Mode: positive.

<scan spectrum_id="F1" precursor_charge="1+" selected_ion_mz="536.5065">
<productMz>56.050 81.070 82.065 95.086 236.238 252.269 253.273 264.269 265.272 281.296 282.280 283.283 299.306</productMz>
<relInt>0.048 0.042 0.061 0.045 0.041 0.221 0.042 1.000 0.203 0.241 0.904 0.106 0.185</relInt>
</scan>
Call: Lipid: Cer 18:1;O2/16:1 (C34H65NO3, [M+H]+). Double-bond positions are not determined. It comes off at 426 s.
Peak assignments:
  56.050 = C3H6N+
  81.070 = C6H9+
  82.065 = C5H8N+
  95.086 = C7H11+
  236.238 = C16H30N+
  252.269 = C17H34N+
  264.269 = C18H34N+
  282.280 = C18H36NO+

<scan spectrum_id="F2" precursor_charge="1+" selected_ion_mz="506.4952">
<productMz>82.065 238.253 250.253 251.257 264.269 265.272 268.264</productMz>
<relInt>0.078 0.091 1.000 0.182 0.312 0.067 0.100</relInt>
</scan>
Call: Fragments are those of a ceramide. Mass fits Cer 33:1;O2, C33H65NO3, as [M+H-H2O]+. It comes off at 429 s.
Peak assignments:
  82.065 = C5H8N+
  238.253 = C16H32N+
  250.253 = C17H32N+
  264.269 = C18H34N+
  268.264 = C17H34NO+

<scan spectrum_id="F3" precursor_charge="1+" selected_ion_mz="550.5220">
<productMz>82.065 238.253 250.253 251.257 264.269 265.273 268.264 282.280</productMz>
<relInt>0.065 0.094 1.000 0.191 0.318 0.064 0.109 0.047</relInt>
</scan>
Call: ceramide; Cer 35:2;O2; C35H67NO3; [M+H]+. It comes off at 431 s.
Peak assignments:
  82.065 = C5H8N+
  238.253 = C16H32N+
  250.253 = C17H32N+
  264.269 = C18H34N+
  268.264 = C17H34NO+
  282.280 = C18H36NO+

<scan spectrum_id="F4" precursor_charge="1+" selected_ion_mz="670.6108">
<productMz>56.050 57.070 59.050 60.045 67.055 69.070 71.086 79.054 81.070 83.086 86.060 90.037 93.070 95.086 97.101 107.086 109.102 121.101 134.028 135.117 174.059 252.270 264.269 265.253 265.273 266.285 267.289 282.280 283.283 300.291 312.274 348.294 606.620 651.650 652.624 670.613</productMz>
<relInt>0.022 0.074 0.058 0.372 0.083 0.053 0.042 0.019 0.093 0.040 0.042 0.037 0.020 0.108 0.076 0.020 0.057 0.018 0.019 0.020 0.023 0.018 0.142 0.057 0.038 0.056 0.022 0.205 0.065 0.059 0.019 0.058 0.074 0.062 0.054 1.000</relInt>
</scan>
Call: [M+Na]+ of Cer 42:2;O2, C42H81NO3. Another ion of the same compound would help confirm this. It comes off at 437 s.
Peak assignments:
  56.050 = C3H6N+
  57.070 = C4H9+
  59.050 = C3H7O+
  60.045 = C2H6NO+
  67.055 = C5H7+
  69.070 = C5H9+
  71.086 = C5H11+
  79.054 = C6H7+
  81.070 = C6H9+
  83.086 = C6H11+
  86.060 = C4H8NO+
  93.070 = C7H9+
  95.086 = C7H11+
  97.101 = C7H13+
  107.086 = C8H11+
  109.102 = C8H13+
  121.101 = C9H13+
  135.117 = C10H15+
  252.270 = C17H34N+
  264.269 = C18H34N+
  265.253 = C18H33O+
  266.285 = C18H36N+
  282.280 = C18H36NO+
  300.291 = C18H38NO2+
  606.620 = C40H80NO2+ (C2HNaO lost)
  670.613 = precursor

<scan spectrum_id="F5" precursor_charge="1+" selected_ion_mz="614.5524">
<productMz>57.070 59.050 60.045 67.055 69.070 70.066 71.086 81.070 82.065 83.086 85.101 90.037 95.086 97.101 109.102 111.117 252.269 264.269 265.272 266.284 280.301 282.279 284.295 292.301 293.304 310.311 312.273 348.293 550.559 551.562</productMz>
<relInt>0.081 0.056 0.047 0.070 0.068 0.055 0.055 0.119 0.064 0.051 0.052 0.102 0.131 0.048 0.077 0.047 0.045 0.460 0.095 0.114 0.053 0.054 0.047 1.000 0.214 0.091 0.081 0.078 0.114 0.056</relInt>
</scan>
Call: C40H72NO3+ fits the precursor and fragments; [M+H]+ of C40H71NO3. Structure not assigned. It comes off at 445 s.
Peak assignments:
  57.070 = C4H9+
  59.050 = C3H7O+
  60.045 = C2H6NO+
  67.055 = C5H7+
  69.070 = C5H9+
  70.066 = C4H8N+
  71.086 = C5H11+
  81.070 = C6H9+
  82.065 = C5H8N+
  83.086 = C6H11+
  85.101 = C6H13+
  95.086 = C7H11+
  97.101 = C7H13+
  109.102 = C8H13+
  111.117 = C8H15+
  252.269 = C17H34N+
  264.269 = C18H34N+
  266.284 = C18H36N+
  280.301 = C19H38N+
  282.279 = C18H36NO+
  284.295 = C18H38NO+
  292.301 = C20H38N+
  310.311 = C20H40NO+

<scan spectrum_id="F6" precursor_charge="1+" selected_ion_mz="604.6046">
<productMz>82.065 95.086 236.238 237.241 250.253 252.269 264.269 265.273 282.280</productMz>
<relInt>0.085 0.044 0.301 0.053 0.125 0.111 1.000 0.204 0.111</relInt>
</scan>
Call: Cer 40:1;O2, C40H79NO3, [M+H-H2O]+; ceramide by its class-specific fragments. It comes off at 446 s.
Peak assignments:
  82.065 = C5H8N+
  95.086 = C7H11+
  236.238 = C16H30N+
  250.253 = C17H32N+
  252.269 = C17H34N+
  264.269 = C18H34N+
  282.280 = C18H36NO+

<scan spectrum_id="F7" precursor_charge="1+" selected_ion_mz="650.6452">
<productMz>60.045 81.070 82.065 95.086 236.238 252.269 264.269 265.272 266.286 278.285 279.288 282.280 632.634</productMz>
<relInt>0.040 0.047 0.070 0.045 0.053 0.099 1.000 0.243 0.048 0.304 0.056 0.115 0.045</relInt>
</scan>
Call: Cer 42:1;O2, C42H83NO3, [M+H]+; ceramide by its class-specific fragments. It comes off at 447 s.
Peak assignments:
  60.045 = C2H6NO+
  81.070 = C6H9+
  82.065 = C5H8N+
  95.086 = C7H11+
  236.238 = C16H30N+
  252.269 = C17H34N+
  264.269 = C18H34N+
  278.285 = C19H36N+
  282.280 = C18H36NO+
  632.634 = C42H82NO2+ (H2O lost)

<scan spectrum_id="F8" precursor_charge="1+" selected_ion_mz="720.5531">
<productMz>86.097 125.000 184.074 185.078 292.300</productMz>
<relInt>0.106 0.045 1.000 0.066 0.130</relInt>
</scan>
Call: Lipid: PC 31:0 (C39H78NO8P, [M+H]+). Only the total of carbons and double bonds is known. It comes off at 448 s.
Peak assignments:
  86.097 = C5H12N+
  125.000 = C2H6O4P+
  184.074 = C5H15NO4P+
  292.300 = C20H38N+

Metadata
Organism or sample type: Mus musculus
MS platform: Q-Exactive
Material: feces
Genotype: Apoe knockout
Title: ApoEKO IHC mousegut
